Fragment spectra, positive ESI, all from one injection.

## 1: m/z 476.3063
++++ [50-100%]: 89.0606 [C4H9O2+]	100.1128	133.0864 [C6H13O3+] | +++ [20-50%]: 121.0653 [C8H9O+]	376.2596 | ++ [5-20%]: 57.0709 [C4H9+]	71.0865 [C5H11+]	83.0864 [C6H11+]	87.0449 [C4H7O2+]	101.1164	105.0706 [C8H9+]	115.0759 [C6H11O2+]	177.1123 [C8H17O4+]	273.0396	307.1103	335.2354	363.1728	377.2601
Interpretation: Composition C20H46NO11+; not identified further. Likely class: Organooxygen compounds. Eluted at 15.2 min.

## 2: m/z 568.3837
++++ [50-100%]: 71.0866 [C5H11+]	89.0606	117.0551 [C5H9O3+]	283.2824	339.2689 | +++ [20-50%]: 57.0711	85.1020 [C6H13+]	87.0449 [C4H7O2+]	105.0707 [C8H9+]	119.0862 [C9H11+]	282.2771	310.3080	311.3143	321.2586	337.2536	355.2636	455.3155	473.3268
Interpretation: Composition C29H55NNaO8+; not identified further. Another ion of the same compound would help confirm this. Eluted at 15.3 min.

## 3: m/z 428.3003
++++ [50-100%]: 87.0450 [C4H7O2+] | +++ [20-50%]: 71.0866 [C5H11+]	85.1021 [C6H13+]	89.0607	100.1128	103.0398 [C4H7O3+]	153.0912 [C9H13O2+]	221.1174 [C13H17O3+] | ++ [5-20%]: 57.0710 [C4H9+]	81.0706 [C6H9+]	86.0973	95.0863 [C7H11+]	105.0706 [C8H9+]	121.0653 [C8H9O+]	135.0811 [C9H11O+]	165.0914 [C10H13O2+]	179.1068 [C11H15O2+]	311.2946 [C20H39O2+]
Interpretation: Composition C23H42NO6+; not identified further. Eluted at 15.3 min.

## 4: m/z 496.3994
++++ [50-100%]: 365.3205 [C27H41+] | +++ [20-50%]: 89.0606	366.3239 | ++ [5-20%]: 57.0710 [C4H9+]	71.0866 [C5H11+]	85.1021 [C6H13+]	87.0450 [C4H7O2+]	100.1129	383.3312 [C27H43O+]	384.3345 | + [0-5%]: 109.1015 [C8H13+]	133.0865	253.1947 [C19H25+]	255.2106	336.8034	353.2483	408.4205 [C27H54NO+ (loss of C2O4)]	425.3430 [C29H45O2+ (loss of H9NO3)]
Interpretation: C29H54NO5+; most likely C29H50O5 as [M+NH4]+. No structure assigned. Likely class: Steroids and steroid derivatives. Eluted at 15.3 min.

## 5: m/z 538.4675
++++ [50-100%]: 282.2790 [C18H36NO+] | +++ [20-50%]: 57.0710 [C4H9+]	71.0866 [C5H11+]	85.1021 [C6H13+]	89.0606	281.2953	283.2828	299.3062 | ++ [5-20%]: 59.0503 [C3H7O+]	73.0294 [C3H5O2+]	87.0449 [C4H7O2+]	87.0813 [C5H11O+]	97.1020 [C7H13+]	100.1130	103.0763 [C5H11O2+]	133.0864	300.3096	499.3393
Interpretation: Composition C29H64NO7+; not identified further. Eluted at 15.3 min.

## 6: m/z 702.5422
++++ [50-100%]: 313.2740 [C19H37O3+]	339.2899 [C21H39O3+] | +++ [20-50%]: 57.0710 [C4H9+]	59.0503	69.0709 [C5H9+]	71.0866 [C5H11+]	81.0707 [C6H9+]	83.0864 [C6H11+]	85.1021 [C6H13+]	89.0606	95.0863 [C7H11+]	97.1019 [C7H13+]	340.2941 | ++ [5-20%]: 67.0551 [C5H7+]	109.1020 [C8H13+]	121.1016 [C9H13+]	266.2841 [C18H36N+]	314.2772
Interpretation: Composition C39H77NO7P+; not identified further. Likely class: Glycerophospholipids. Eluted at 15.3 min.

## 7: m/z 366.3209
++++ [50-100%]: 89.0606 | +++ [20-50%]: 85.1020 [C6H13+]	133.0865	195.1233 [C8H19O5+] | ++ [5-20%]: 57.0710 [C4H9+]	71.0866 [C5H11+]	107.0709 [C4H11O3+]	151.0967 [C6H15O4+]	177.1122 | + [0-5%]: 73.0658	83.0865	90.0639	97.1018	99.1176	105.0705	155.1799	339.0876	349.2962
Interpretation: C19H44NO5+; most likely C19H40O5 as [M+NH4]+. No structure assigned. Likely class: Organooxygen compounds. Eluted at 15.4 min.
Possible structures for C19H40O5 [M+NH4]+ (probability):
  2-[2-[2-(2-undecoxyethoxy)ethoxy]ethoxy]ethanol, CCCCCCCCCCCOCCOCCOCCOCCO (0.50)
  2-[2-[2-[2-(9-methyldecoxy)ethoxy]ethoxy]ethoxy]ethanol, CC(C)CCCCCCCCOCCOCCOCCOCCO (0.04)
  something else (0.46)

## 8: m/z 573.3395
++++ [50-100%]: 513.3188 [C29H46NaO6+ (loss of C2H4O2)]	573.3384 [C31H50NaO8+ precursor] | +++ [20-50%]: 60.0568	105.0706 [C8H9+]	319.0867	514.3223 | ++ [5-20%]: 71.0866 [C5H11+]	86.0608	87.0446 [C4H7O2+]	89.0606	100.1126	133.0864	135.0810 [C9H11O+]	279.1953 | + [0-5%]: 121.0649	227.0829	320.0884	515.3230
Interpretation: C31H50NaO8+; most likely C31H50O8 as [M+Na]+. No structure assigned. Likely class: Steroids and steroid derivatives. Eluted at 15.4 min.

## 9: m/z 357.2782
++++ [50-100%]: 89.0606	105.0706 [C8H9+]	357.2794 [C24H37O2+ precursor] | +++ [20-50%]: 73.0294 [C3H5O2+]	81.0708 [C6H9+]	95.0866 [C7H11+]	100.1130	121.0653 [C8H9O+]	121.1017 [C9H13+]	133.0862	135.1172 [C10H15+]	309.9023 | ++ [5-20%]: 57.0709 [C4H9+]	87.0449 [C4H7O2+]	107.0860 [C8H11+]	109.1015 [C8H13+]	123.1171 [C9H15+]	149.1324 [C11H17+]
Interpretation: Composition C24H37O2+; not identified further. Eluted at 15.4 min.

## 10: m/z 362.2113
++++ [50-100%]: 119.0860 [C9H11+]	267.1382 [C18H19O2+ (loss of C6H9N)] | ++ [5-20%]: 91.0550 [C7H7+]	105.0706 [C8H9+]	120.0892	173.0966 [C12H13O+]	199.1123 [C14H15O+]	227.1067 [C15H15O2+]	268.1413	345.1869 [C24H25O2+ (loss of NH3)] | + [0-5%]: 103.0546 [C8H7+]	131.0861 [C10H11+]	175.1119	189.0914	199.0762	228.1098	239.1070	327.1748
Interpretation: C24H28NO2+; most likely C24H24O2 as [M+NH4]+. No structure assigned. Eluted at 15.5 min.

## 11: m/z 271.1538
++++ [50-100%]: 89.0606 [C4H9O2+]	121.0653 [C8H9O+] | +++ [20-50%]: 60.0455	165.0915 [C10H13O2+] | ++ [5-20%]: 58.0662	69.0708 [C5H9+]	71.0865 [C5H11+]	73.0658 [C4H9O+]	83.0862 [C6H11+]	93.0708 [C7H9+]	101.0604 [C5H9O2+]	105.0704 [C8H9+]	109.1018 [C8H13+]	123.1173 [C9H15+]	133.0864 [C6H13O3+]	195.1387 [C12H19O2+ (loss of C2H4O3)]	213.1276	241.1228
Interpretation: C14H23O5+; most likely C14H22O5 as [M+H]+. No structure assigned. Eluted at 15.6 min.

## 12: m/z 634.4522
++++ [50-100%]: 89.0606 [C4H9O2+] | +++ [20-50%]: 71.0866 [C5H11+]	121.0653 [C8H9O+]	133.0865 [C6H13O3+]	291.2321 [C19H31O2+]	337.2742 [C21H37O3+] | ++ [5-20%]: 57.0710 [C4H9+]	81.0708 [C6H9+]	85.1021 [C6H13+]	87.0450 [C4H7O2+]	95.0864 [C7H11+]	100.1129	147.0808 [C10H11O+]	149.0964 [C10H13O+]	163.1119 [C11H15O+]	165.0914 [C10H13O2+]	247.2057 [C17H27O+]	599.5044
Interpretation: Composition C33H64NO10+; not identified further. Eluted at 15.6 min.

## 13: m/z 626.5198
++++ [50-100%]: 57.0710 [C4H9+]	71.0866 [C5H11+]	85.1019 [C6H13+]	89.0606 | +++ [20-50%]: 59.0504	73.0658 [C4H9O+]	83.0862 [C6H11+]	87.0449 [C4H7O2+]	90.0921	99.1176 [C7H15+]	100.1128	105.0704 [C8H9+]	117.0913 [C6H13O2+]	133.0865 | ++ [5-20%]: 57.0346 [C3H5O+]	81.0706 [C6H9+]	97.1019 [C7H13+]	341.3044 [C21H41O3+]
Interpretation: Composition C33H72NO9+; not identified further. Likely class: Organooxygen compounds. Eluted at 15.6 min.

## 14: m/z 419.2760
++++ [50-100%]: 419.2768 [C23H40NaO5+ precursor] | ++ [5-20%]: 57.0710 [C4H9+]	71.0866 [C5H11+]	85.1020 [C6H13+]	149.0236 [C8H5O3+]	376.2594 | + [0-5%]: 72.0899	89.0605	100.1129	101.0602 [C5H9O2+]	109.1015 [C8H13+]	150.0268	171.1384 [C10H19O2+]	293.1362 [C14H22NaO5+]	300.1385	301.1450	328.1340	377.2630
Interpretation: C23H40NaO5+; most likely C23H40O5 as [M+Na]+. No structure assigned. Another ion of the same compound would help confirm this. Eluted at 15.6 min.

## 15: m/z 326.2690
++++ [50-100%]: 71.0866 [C5H11+]	85.1020 [C6H13+]	89.0606	121.0653 [C8H9O+]	183.1020 [C10H15O3+] | +++ [20-50%]: 57.0710 [C4H9+]	86.0973	95.0499 [C6H7O+]	98.9849	133.0864	165.0913 [C10H13O2+] | ++ [5-20%]: 60.0455	73.0294 [C3H5O2+]	87.0448 [C4H7O2+]	122.0688	128.1074	132.1024	184.1063
Interpretation: Composition C19H36NO3+; not identified further. Eluted at 15.6 min.

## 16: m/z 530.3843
++++ [50-100%]: 105.0706 [C8H9+]	459.3258 [C32H43O2+ (loss of H9NO3)] | +++ [20-50%]: 460.3292 | ++ [5-20%]: 106.0739	213.1641 [C16H21+]	319.2426	337.2526 [C24H33O+]	349.2165	461.3329	477.3368 [C32H45O3+ (loss of 2 H2O + NH3)] | + [0-5%]: 89.0606	115.0757	227.1793	241.1947	331.2057	338.2567	355.2633	478.3399
Interpretation: C32H52NO5+; most likely C32H48O5 as [M+NH4]+. No structure assigned. Likely class: Steroids and steroid derivatives. Eluted at 15.6 min.
Possible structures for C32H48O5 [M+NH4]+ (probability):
  Cc1ccc(COC(=O)CCC(C)C2CCC3C4C(O)CC5CC(O)CCC5(C)C4CC(O)C23C)cc1 (0.17)
  CC(CCC(=O)OCCc1ccccc1)C1CCC2C3C(O)CC4CC(O)CCC4(C)C3CC(O)C12C (in silico) (0.09)
  something else (0.74)

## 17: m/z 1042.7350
++++ [50-100%]: 459.3260 [C32H43O2+] | +++ [20-50%]: 105.0706 [C8H9+]	460.3293	477.3367 [C32H45O3+] | ++ [5-20%]: 337.2528 [C24H33O+]	478.3400 | + [0-5%]: 213.1642	319.2418	331.2062	338.2555	349.2167	355.2630	461.3325
Interpretation: C64H100NO10+; most likely C32H48O5 as [2M+NH4]+. No structure assigned. Likely class: Steroids and steroid derivatives. Another ion of the same compound would help confirm this. Eluted at 15.7 min.

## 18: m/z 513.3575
++++ [50-100%]: 105.0706 [C8H9+] | +++ [20-50%]: 459.3258 [C32H43O2+ (loss of 3 H2O)] | ++ [5-20%]: 89.0605	106.0739	121.0652 [C8H9O+]	213.1640 [C16H21+]	337.2530 [C24H33O+]	460.3292 | + [0-5%]: 57.0711	71.0865	87.0451	115.0394	133.0865	159.1171	227.1797	319.2426	338.2573	349.2164
Interpretation: C32H49O5+; most likely C32H48O5 as [M+H]+. No structure assigned. Likely class: Steroids and steroid derivatives. Eluted at 15.7 min.
Possible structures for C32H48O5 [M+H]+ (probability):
  CC(CCC(=O)OCCc1ccccc1)C1CCC2C3C(O)CC4CC(O)CCC4(C)C3CC(O)C12C (in silico) (0.07)
  Cc1ccc(COC(=O)CCC(C)C2CCC3C4C(O)CC5CC(O)CCC5(C)C4CC(O)C23C)cc1 (0.04)
  something else (0.89)

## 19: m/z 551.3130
++++ [50-100%]: 89.0606	105.0705 [C8H9+] | +++ [20-50%]: 57.0710 [C4H9+]	59.0502 [C3H7O+]	71.0867 [C5H11+]	86.0610	100.1129	133.0865	227.0836 [C13H16KO+]	282.2795	296.2588	357.2759 | ++ [5-20%]: 73.0293 [C3H5O2+]	85.1018 [C6H13+]	87.0448 [C4H7O2+]	109.1016 [C8H13+]	143.0704 [C7H11O3+]	299.3051
Interpretation: C32H48KO5+; most likely C32H48O5 as [M+K]+. No structure assigned. Likely class: Steroids and steroid derivatives. Another ion of the same compound would help confirm this. Eluted at 15.7 min.

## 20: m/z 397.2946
++++ [50-100%]: 71.0866 [C5H11+]	89.0606	121.0653 [C8H9O+]	165.0912 [C10H13O2+] | +++ [20-50%]: 57.0710 [C4H9+]	85.1020 [C6H13+]	133.0863	318.1490	336.1601	378.2661 | ++ [5-20%]: 83.0862 [C6H11+]	100.1127	101.0969 [C6H13O+]	105.0704 [C8H9+]	147.0805 [C10H11O+]	165.0553 [C9H9O3+]	184.0736 [C9H12O4+•]	247.2060 [C17H27O+]
Interpretation: C23H41O5+; most likely C23H40O5 as [M+H]+. No structure assigned. Eluted at 15.7 min.
Possible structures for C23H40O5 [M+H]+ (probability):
  nonoxynol 4, CCCCCCCCCc1ccc(OCCOCCOCCOCCO)cc1 (0.47)
  CCCCCCC(C)(C)c1ccc(OCCOCCOCCOCCO)cc1 (0.05)
  something else (0.48)

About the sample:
Species: Fusarium fujikuroi
MS platform: Q Exactive
Run details: material: culture extract; treatment: unconditioned medium control; medium: low-nitrogen ICI medium (6 mM NH4NO3)
Project: Fusarium
